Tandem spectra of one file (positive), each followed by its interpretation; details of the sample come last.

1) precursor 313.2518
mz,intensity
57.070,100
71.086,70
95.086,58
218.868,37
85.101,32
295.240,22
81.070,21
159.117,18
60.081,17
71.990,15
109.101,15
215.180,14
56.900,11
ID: Best ion formula, uncertain: C22H33O+. (p = 0.90). RT = 478 s.
Assigned peaks: 57.070 C4H9+; 71.086 C5H11+; 81.070 C6H9+; 85.101 C6H13+; 95.086 C7H11+; 109.101 C8H13+; 159.117 C12H15+ (C10H18O lost)

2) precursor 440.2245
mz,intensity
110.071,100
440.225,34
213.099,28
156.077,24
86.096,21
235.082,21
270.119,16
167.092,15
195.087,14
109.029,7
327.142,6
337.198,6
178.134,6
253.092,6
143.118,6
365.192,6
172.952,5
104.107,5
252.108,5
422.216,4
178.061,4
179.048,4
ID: C18H30N7O6+; most likely C18H29N7O6 as [M+H]+. No structure assigned. Class: Polypeptides. (p = 0.99). RT = 20 s.
Assigned peaks: 86.096 C5H12N+; 104.107 C5H14NO+; 109.029 C6H5O2+; 110.071 C5H8N3+; 143.118 C7H15N2O+; 156.077 C6H10N3O2+; 167.092 C7H11N4O+; 178.061 C8H8N3O2+; 178.134 C10H16N3+; 179.048 C13H7O+; 195.087 C8H11N4O2+; 213.099 C8H13N4O3+; 235.082 C10H11N4O3+; 252.108 C10H14N5O3+ (C8H16N2O3 lost); 253.092 C10H13N4O4+ (C8H17N3O2 lost); 270.119 C10H16N5O4+ (C8H14N2O2 lost); 337.198 C15H25N6O3+ (C3H5NO3 lost); 365.192 C16H25N6O4+ (C2H5NO2 lost); 422.216 C18H28N7O5+ (H2O lost); 440.225 C18H30N7O6+ precursor

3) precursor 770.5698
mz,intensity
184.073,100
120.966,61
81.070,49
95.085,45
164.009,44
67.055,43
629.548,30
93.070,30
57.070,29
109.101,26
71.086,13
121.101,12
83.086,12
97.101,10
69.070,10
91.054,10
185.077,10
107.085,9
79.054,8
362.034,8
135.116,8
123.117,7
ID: Composition C43H81NO8P+; not identified further. Class: Glycerophospholipids. (p = 0.99). RT = 555 s.
Assigned peaks: 57.070 C4H9+; 67.055 C5H7+; 69.070 C5H9+; 71.086 C5H11+; 79.054 C6H7+; 81.070 C6H9+; 83.086 C6H11+; 91.054 C7H7+; 93.070 C7H9+; 95.085 C7H11+; 97.101 C7H13+; 107.085 C8H11+; 109.101 C8H13+; 121.101 C9H13+; 123.117 C9H15+; 135.116 C10H15+; 184.073 C5H15NO4P+; 629.548 C41H73O4+ (C2H8NO4P lost)

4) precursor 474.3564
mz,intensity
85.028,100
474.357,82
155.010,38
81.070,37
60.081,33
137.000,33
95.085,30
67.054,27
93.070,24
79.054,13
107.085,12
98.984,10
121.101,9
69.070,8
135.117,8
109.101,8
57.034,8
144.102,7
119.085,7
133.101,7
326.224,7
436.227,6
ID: Composition C29H48NO4+; not identified further. Class: Fatty Acyls. (p = 1.00). RT = 397 s.
Assigned peaks: 57.034 C3H5O+; 60.081 C3H10N+; 67.054 C5H7+; 69.070 C5H9+; 79.054 C6H7+; 81.070 C6H9+; 85.028 C4H5O2+; 93.070 C7H9+; 95.085 C7H11+; 107.085 C8H11+; 109.101 C8H13+; 119.085 C9H11+; 121.101 C9H13+; 133.101 C10H13+; 135.117 C10H15+; 144.102 C7H14NO2+; 474.357 C29H48NO4+ precursor

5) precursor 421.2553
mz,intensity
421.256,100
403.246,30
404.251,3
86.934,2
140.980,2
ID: Composition C22H38NaO6+; not identified further. (p = 0.96). RT = 260 s.
Assigned peaks: 140.980 C3H2NaO5+; 403.246 C22H36NaO5+ (H2O lost); 421.256 C22H38NaO6+ precursor
Ranked candidates for C22H38O6 [M+Na]+: CCCCCCOCC(O)C=CC1C(O)CC(O)C1CC=CCCCC(=O)O: 16%; none of these: 84%

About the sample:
Sample origin: Mus musculus
Acquired on: Q Exactive
Preparation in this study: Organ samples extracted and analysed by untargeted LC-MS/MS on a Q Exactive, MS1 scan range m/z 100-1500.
Sex: female
Dataset: ABX 3D Mouse Plates 22-28
